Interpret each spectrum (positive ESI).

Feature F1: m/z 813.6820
1) 98.059[4]
2) 124.993[5]
3) 126.049[4]
4) 138.053[4]
5) 167.031[11]
6) 167.116[5]
7) 184.073[100] [C5H15NO4P+]
8) 185.078[16]
9) 186.076[7]
10) 196.060[4]
11) 204.086[5]
12) 256.083[4]
13) 264.268[4] [C18H34N+]
14) 274.093[7]
15) 292.106[8]
16) 321.237[7]
17) 326.367[4]
18) 371.163[4]
19) 379.159[4]
20) 381.187[5]
21) 387.272[5]
22) 433.211[4]
23) 434.260[5]
24) 461.257[4]
25) 465.313[4]
26) 479.297[4]
27) 503.316[4]
28) 516.021[5]
29) 573.275[5]
30) 629.479[4]
31) 651.435[8]
32) 651.513[4]
33) 652.533[5]
34) 809.583[9]
35) 810.575[5]
36) 813.694[4] [C47H94N2O6P+ precursor]
ID: Lipid: SM 42:2;O2 (C47H93N2O6P, [M+H]+). Sum composition; the individual chains are not resolved. Observed at 8.0 min.

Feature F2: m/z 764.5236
1) 74.992[4]
2) 84.028[4]
3) 91.056[4]
4) 95.082[4]
5) 111.047[4]
6) 116.069[4]
7) 120.089[4]
8) 123.112[3]
9) 130.071[4]
10) 130.094[4]
11) 159.115[6]
12) 161.130[4]
13) 187.146[3]
14) 202.184[4]
15) 213.175[4]
16) 239.234[4]
17) 240.240[4]
18) 264.123[3]
19) 279.246[4]
20) 289.231[4]
21) 313.273[6] [C19H37O3+]
22) 354.285[6]
23) 385.277[3]
24) 427.166[4]
25) 454.290[4]
26) 455.292[4]
27) 585.521[3]
28) 623.505[100] [C41H67O4+]
29) 624.508[35]
30) 625.515[16]
31) 644.525[4] [C40H70NO5+]
32) 704.640[5]
33) 760.592[4]
34) 761.577[4]
35) 761.619[4]
36) 762.641[4]
ID: Lipid: PE 38:6 (C43H74NO8P, [M+H]+). Only the total of carbons and double bonds is known. Observed at 12.2 min.

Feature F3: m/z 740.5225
1) 48.971[12]
2) 90.981[20]
3) 109.103[12]
4) 119.085[16]
5) 120.965[17]
6) 121.097[12]
7) 123.115[16]
8) 127.143[13]
9) 133.102[13] [C10H13+]
10) 155.178[13]
11) 164.016[11]
12) 169.098[12] [C6H18O3P+]
13) 175.156[12]
14) 178.989[12]
15) 189.131[16]
16) 230.162[13]
17) 231.122[12] [C11H19O5+]
18) 233.166[14]
19) 255.940[14]
20) 313.272[30]
21) 314.270[12] [C18H36NO3+]
22) 330.272[13]
23) 365.303[14]
24) 367.282[17]
25) 392.126[12]
26) 414.334[13]
27) 474.275[13] [C24H43O7P+•]
28) 599.506[100] [C39H67O4+]
29) 600.506[50]
30) 601.519[28] [C39H69O4+]
31) 639.620[13]
32) 646.597[14]
33) 652.184[12]
34) 655.478[13]
35) 678.626[12]
36) 697.464[13]
ID: Level 3: PE 36:4 | C41H74NO8P | [M+H]+. Only the total of carbons and double bonds is known. Observed at 13.1 min.

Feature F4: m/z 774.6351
1) 86.096[10] [C5H12N+]
2) 121.054[7]
3) 132.982[6]
4) 184.073[100] [C5H15NO4P+]
5) 184.101[7]
6) 185.076[11]
7) 193.118[7]
8) 195.004[7]
9) 204.082[7]
10) 206.074[6]
11) 227.197[7]
12) 278.147[7]
13) 284.197[7]
14) 291.220[6]
15) 356.253[7]
16) 432.742[6]
17) 461.266[7]
18) 494.554[8]
19) 495.573[8]
20) 496.433[7]
21) 501.223[9]
22) 508.293[6]
23) 536.527[8]
24) 578.929[6]
25) 597.718[6]
26) 597.796[6]
27) 599.518[6] [C36H72O4P+]
28) 602.120[6]
29) 606.194[6]
30) 632.406[6]
31) 637.505[10]
32) 757.839[7]
33) 758.589[8]
34) 759.573[6]
35) 772.553[6]
36) 774.626[14]
ID: [M+H]+ of PC O-36:1, C44H88NO7P (rule-based lipid annotation). Only the total of carbons and double bonds is known. Observed at 13.3 min.

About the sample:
Organism listed for the study: Homo sapiens
Mass spectrometer: maXis
Sample: material: fermented food
Dataset: CF Sputum vs. Food
Keywords: sputum
Accession: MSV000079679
